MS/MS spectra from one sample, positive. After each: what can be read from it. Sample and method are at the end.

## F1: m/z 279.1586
  peak 57.0704 19 "C4H9+"
  peak 67.0547 3 "C5H7+"
  peak 71.0859 3
  peak 79.0544 2 "C6H7+"
  peak 81.0701 7 "C6H9+"
  peak 95.0492 28
  peak 95.0858 13 "C7H11+"
  peak 109.1018 4 "C8H13+"
  peak 121.1015 3 "C9H13+"
  peak 135.1169 2 "C10H15+"
  peak 149.0235 100 "C8H5O3+"
  peak 219.1739 3
  peak 221.1905 7
  peak 261.2202 3
-> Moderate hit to Dibutyl phthalate, CCCCOC(=O)c1ccccc1C(=O)OCCCC; C16H22O4 as [M+H]+. The formula is firmer than the structure. RT = 2.6 min

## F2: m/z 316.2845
  peak 70.0659 3 "C4H8N+"
  peak 88.0762 5 "C4H10NO+"
  peak 102.0915 5 "C5H12NO+"
  peak 106.0865 4 "C4H12NO2+"
  peak 122.1373 3
  peak 159.1713 4
  peak 182.1438 3
  peak 277.8695 3
  peak 298.2741 48 "C18H36NO2+"
  peak 299.2777 4
  peak 316.2846 100 "C18H38NO3+ precursor"
-> C18H38NO3+; most likely C18H37NO3 as [M+H]+. No structure assigned. (p = 0.89). RT = 10.2 min

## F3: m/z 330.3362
  peak 70.0655 2
  peak 88.0759 11
  peak 91.0387 1
  peak 106.0865 5
  peak 140.9080 1
  peak 155.0974 1
  peak 171.0139 3
  peak 239.1129 2
  peak 278.2366 1
  peak 312.3249 2 "C20H42NO+"
  peak 330.3365 100 "C20H44NO2+ precursor"
-> Ion formula C20H44NO2+; adduct and structure open. (p = 1.00). RT = 2.5 min

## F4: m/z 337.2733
  peak 57.0705 10 "C4H9+"
  peak 69.0702 23 "C5H9+"
  peak 81.0700 17 "C6H9+"
  peak 83.0857 26 "C6H11+"
  peak 85.0648 17 "C5H9O+"
  peak 95.0855 38 "C7H11+"
  peak 97.1014 9 "C7H13+"
  peak 107.0855 9 "C8H11+"
  peak 109.1012 70 "C8H13+"
  peak 121.1012 32 "C9H13+"
  peak 123.1169 41 "C9H15+"
  peak 135.1169 31 "C10H15+"
  peak 137.0962 18 "C9H13O+"
  peak 137.1327 11 "C10H17+"
  peak 149.1325 24 "C11H17+"
  peak 151.1482 24 "C11H19+"
  peak 191.1794 29 "C14H23+"
  peak 337.2732 100 "C21H37O3+ precursor"
-> Ion formula C21H37O3+; adduct and structure open. (p = 0.99). RT = 2.6 min

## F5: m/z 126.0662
  peak 75.0265 1
  peak 84.0445 11 "C4H6NO+"
  peak 85.0285 4
  peak 85.0399 2 "C3H5N2O+"
  peak 85.0482 1
  peak 97.0652 2
  peak 126.0663 100 "C5H8N3O+ precursor"
-> C5H8N3O+; most likely C5H7N3O as [M+H]+. No structure assigned. (p = 0.95). RT = 3.1 min.
Candidates for C5H7N3O [M+H]+, with the chance of each: 2-amino-4-hydroxy-6-methylpyrimidine, Cc1cc(O)nc(N)n1 0.39; other 0.61

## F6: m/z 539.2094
  peak 59.9546 5
  peak 79.0786 5
  peak 195.0625 47 "C8H12NaO4+"
  peak 229.1426 5 "C12H21O4+"
  peak 281.0994 79 "C12H18NaO6+"
  peak 367.1383 34
  peak 453.1751 19
  peak 483.2448 7
  peak 539.2083 100 "C24H36NaO12+ precursor"
-> Ion formula C24H36NaO12+; adduct and structure open. (p = 1.00). RT = 2.4 min

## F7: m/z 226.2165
  peak 55.0548 7 "C4H7+"
  peak 67.0546 7 "C5H7+"
  peak 69.0702 10 "C5H9+"
  peak 81.0700 19 "C6H9+"
  peak 83.0857 22 "C6H11+"
  peak 86.0602 12 "C4H8NO+"
  peak 90.9767 28
  peak 93.0699 7 "C7H9+"
  peak 95.0855 17 "C7H11+"
  peak 97.1014 13 "C7H13+"
  peak 100.0757 30 "C5H10NO+"
  peak 107.0855 14 "C8H11+"
  peak 121.1012 12 "C9H13+"
  peak 163.1483 26 "C12H19+"
  peak 180.1748 48 "C12H22N+"
  peak 181.1586 8 "C12H21O+"
  peak 198.1857 7 "C12H24NO+"
  peak 226.2165 100 "C14H28NO+ precursor"
-> Ion formula C14H28NO+; adduct and structure open. (p = 0.99). RT = 10.2 min

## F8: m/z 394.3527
  peak 57.0704 15 "C4H9+"
  peak 71.0859 13 "C5H11+"
  peak 89.0598 100
  peak 133.0863 33
  peak 140.0709 30
  peak 157.0976 11
  peak 177.1113 8
  peak 195.1226 28 "C8H19O5+"
  peak 244.9739 8
-> C21H48NO5+; most likely C21H44O5 as [M+NH4]+. No structure assigned. (p = 0.93). RT = 2.8 min.
Candidates for C21H44O5 [M+NH4]+, with the chance of each: 2-[2-[2-(2-tridecoxyethoxy)ethoxy]ethoxy]ethanol, CCCCCCCCCCCCCOCCOCCOCCOCCO 0.13; 2-[2-[2-(2-tridecan-7-yloxyethoxy)ethoxy]ethoxy]ethanol, CCCCCCC(CCCCCC)OCCOCCOCCOCCO 0.06; CCCCCCCCCCCC(C)OCCOCCOCCOCCO (in silico) 0.04; other 0.77

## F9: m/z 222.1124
  peak 58.0657 31 "C3H8N+"
  peak 64.0380 6
  peak 94.0960 7
  peak 119.0495 16 "C8H7O+"
  peak 145.0653 9 "C10H9O+"
  peak 163.0754 100 "C10H11O2+"
  peak 178.1228 16 "C11H16NO+"
  peak 198.0183 11
  peak 222.1133 65 "C12H16NO3+ precursor"
-> Ion formula C12H16NO3+; adduct and structure open. (p = 1.00). RT = 1.9 min.
Candidates for C12H16NO3 [M]+, with the chance of each: C[N+](C)(C)CC(=O)c1ccc(C(=O)O)cc1 (in silico) 0.14; other 0.86

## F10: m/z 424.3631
  peak 57.0704 24 "C4H9+"
  peak 69.0702 2
  peak 71.0858 24 "C5H11+"
  peak 85.1013 17 "C6H13+"
  peak 89.0598 100
  peak 99.1168 3
  peak 109.1012 2
  peak 117.0909 2
  peak 133.0858 43
  peak 177.1127 4
  peak 239.1482 17 "C10H23O6+"
  peak 407.3380 15 "C22H47O6+"
  peak 408.3370 2
-> Laureth-5, CCCCCCCCCCCCOCCOCCOCCOCCOCCO or a close isomer (C22H46O6, [M+NH4]+). (p = 0.94). RT = 2.7 min.
Candidates for C22H46O6 [M+NH4]+, with the chance of each: Laureth-5, CCCCCCCCCCCCOCCOCCOCCOCCOCCO 0.34; CCCCCC(C)CCCCCOCCOCCOCCOCCOCCO 0.07; CCCCCCCCC(C)CCOCCOCCOCCOCCOCCO 0.06; CCCCCCC(C)CCCCOCCOCCOCCOCCOCCO 0.03; other 0.50

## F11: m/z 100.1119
  peak 55.0549 4 "C4H7+"
  peak 57.0704 65 "C4H9+"
  peak 58.0656 55 "C3H8N+"
  peak 59.0609 62
  peak 60.0449 21
  peak 62.0902 2
  peak 83.0856 18 "C6H11+"
  peak 100.1121 100 "C6H14N+ precursor"
-> C6H14N+; most likely C6H13N as [M+H]+. No structure assigned. (p = 0.95). RT = 5.7 min

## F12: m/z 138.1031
  peak 56.0500 1 "C3H6N+"
  peak 57.0452 2 "C2H5N2+"
  peak 69.0452 1 "C3H5N2+"
  peak 80.0497 1 "C5H6N+"
  peak 83.0605 1 "C4H7N2+"
  peak 96.0808 1 "C6H10N+"
  peak 97.0761 7 "C5H9N2+"
  peak 98.0603 1
  peak 98.0714 1 "C4H8N3+"
  peak 98.0966 1 "C6H12N+"
  peak 121.0399 3
  peak 121.0761 2 "C7H9N2+"
  peak 122.0718 1 "C6H8N3+"
  peak 138.1027 100 "C7H12N3+ precursor"
-> Ion formula C7H12N3+; adduct and structure open. (p = 1.00). RT = 5.8 min

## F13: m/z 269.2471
  peak 69.0702 80 "C5H9+"
  peak 81.0700 23 "C6H9+"
  peak 83.0857 34 "C6H11+"
  peak 95.0856 44 "C7H11+"
  peak 97.1012 22 "C7H13+"
  peak 107.0856 16 "C8H11+"
  peak 109.1012 100 "C8H13+"
  peak 111.1169 20 "C8H15+"
  peak 121.1009 19 "C9H13+"
  peak 123.1168 77 "C9H15+"
  peak 127.1117 30 "C8H15O+"
  peak 135.1172 20 "C10H15+"
  peak 137.1325 43 "C10H17+"
  peak 149.1324 28
  peak 151.1482 17 "C11H19+"
  peak 163.1483 24
  peak 191.1796 22 "C14H23+"
  peak 233.2263 20
-> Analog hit: FA 16:1 | [M+H]+ | delta +14.0157 | +CH2. Likely C17H32O2, observed as [M+H]+. Reads as one more CH2 (methylated form or homolog). The link is tentative. RT = 2.6 min

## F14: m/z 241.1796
  peak 55.0548 30 "C4H7+"
  peak 57.0703 24 "C4H9+"
  peak 71.0858 28 "C5H11+"
  peak 80.0915 4
  peak 83.0493 26 "C5H7O+"
  peak 101.0597 100 "C5H9O2+"
  peak 111.0442 54 "C6H7O2+"
  peak 129.0546 41 "C6H9O3+"
  peak 147.0654 8
  peak 179.0876 5
-> Ion formula C14H25O3+; adduct and structure open. (p = 1.00). RT = 3.0 min

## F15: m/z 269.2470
  peak 69.0702 74 "C5H9+"
  peak 81.0702 21 "C6H9+"
  peak 83.0857 30 "C6H11+"
  peak 85.0650 14 "C5H9O+"
  peak 95.0855 36 "C7H11+"
  peak 97.1013 17 "C7H13+"
  peak 107.0857 16 "C8H11+"
  peak 109.1012 100 "C8H13+"
  peak 111.1167 23 "C8H15+"
  peak 121.1014 18 "C9H13+"
  peak 123.1167 63 "C9H15+"
  peak 127.1116 30 "C8H15O+"
  peak 135.1168 18 "C10H15+"
  peak 137.1323 35 "C10H17+"
  peak 149.1324 22
  peak 163.1483 24
  peak 191.1791 22 "C14H23+"
  peak 233.2266 14 "C17H29+"
-> C17H33O2+; most likely C17H32O2 as [M+H]+. No structure assigned. (p = 0.86). RT = 10.6 min.
Candidates for C17H32O2 [M+H]+, with the chance of each: CC(O)CC1C(C)(O)CCC2C(C)(C)CCCC21C 0.16; other 0.84

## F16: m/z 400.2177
  peak 73.0287 100 "C3H5O2+"
  peak 89.0598 55 "C4H9O2+"
  peak 133.0862 36 "C6H13O3+"
  peak 147.0025 2
  peak 177.1126 11 "C8H17O4+"
  peak 327.2022 17 "C14H31O8+"
-> Best ion formula, uncertain: C16H34NO10+. (p = 0.65). RT = 2.0 min.
Candidates for C16H30O10 [M+NH4]+, with the chance of each: O=C(O)CCOCCOCCOCCOCCOCCOCCC(=O)O 0.22; O=COCCOCCOCCOCCOCCOCCOCCOC=O (in silico) 0.03; other 0.75

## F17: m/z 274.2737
  peak 58.0656 17 "C3H8N+"
  peak 69.0762 3
  peak 97.1011 4 "C7H13+"
  peak 137.9759 4
  peak 166.9943 5
  peak 192.0426 4
  peak 227.9856 4
  peak 256.2639 15 "C16H34NO+"
  peak 274.2741 100 "C16H36NO2+ precursor"
-> Ion formula C16H36NO2+; adduct and structure open. (p = 0.96). RT = 2.2 min.
Candidates for C16H32O2 [M+NH4]+, with the chance of each: hydroxyhexadecanal, CCCCCCCCCCCCCCC(O)C=O 0.12; other 0.88

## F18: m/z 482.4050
  peak 57.0704 12 "C4H9+"
  peak 71.0858 10 "C5H11+"
  peak 85.1014 12 "C6H13+"
  peak 89.0598 100
  peak 133.0862 46
  peak 177.1115 10
  peak 283.1745 24 "C12H27O7+"
  peak 345.7270 7
-> C25H56NO7+; most likely C25H52O7 as [M+NH4]+. No structure assigned. Likely class: Organooxygen compounds. (p = 0.91). RT = 2.7 min.
Candidates for C25H52O7 [M+NH4]+, with the chance of each: CCCCCCCCCCCCCOCCOCCOCCOCCOCCOCCO 0.28; CCCCCCCCCCCC(C)OCCOCCOCCOCCOCCOCCO (in silico) 0.06; other 0.66

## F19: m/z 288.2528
  peak 57.0704 17 "C4H9+"
  peak 90.9766 32
  peak 109.1012 4 "C8H13+"
  peak 113.0968 4 "C7H13O+"
  peak 127.1118 13 "C8H15O+"
  peak 183.1744 57 "C12H23O+"
  peak 205.8845 4
  peak 270.2407 7
  peak 288.2532 100 "C16H34NO3+ precursor"
-> Ion formula C16H34NO3+; adduct and structure open. (p = 1.00). RT = 2.1 min

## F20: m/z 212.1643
  peak 67.0547 15 "C5H7+"
  peak 69.0702 27 "C5H9+"
  peak 79.0545 8 "C6H7+"
  peak 81.0701 35 "C6H9+"
  peak 83.0856 36 "C6H11+"
  peak 88.0758 20 "C4H10NO+"
  peak 93.0699 31 "C7H9+"
  peak 95.0855 8 "C7H11+"
  peak 97.0649 8 "C6H9O+"
  peak 107.0857 21 "C8H11+"
  peak 109.1012 15 "C8H13+"
  peak 111.0806 12 "C7H11O+"
  peak 121.1013 18 "C9H13+"
  peak 148.9689 15
  peak 149.1328 51 "C11H17+"
  peak 166.1592 77 "C11H20N+"
  peak 167.1431 19 "C11H19O+"
  peak 212.1648 100 "C12H22NO2+ precursor"
-> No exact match. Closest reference: Dodecanedioic acid, O=C(O)CCCCCCCCCCC(=O)O ([M+H-H2O]+ 213.1485), shifted by -0.9840 (+HN -O). Ion formula C12H22NO2+. The formula is firmer than the structure. RT = 2.1 min

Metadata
Acquired on: Q Exactive
Run type: blank
Data set: ONR Primary - Rat - fecal
Keywords: ONR, Stool, metabolomics, sleep, GNPS
Accession: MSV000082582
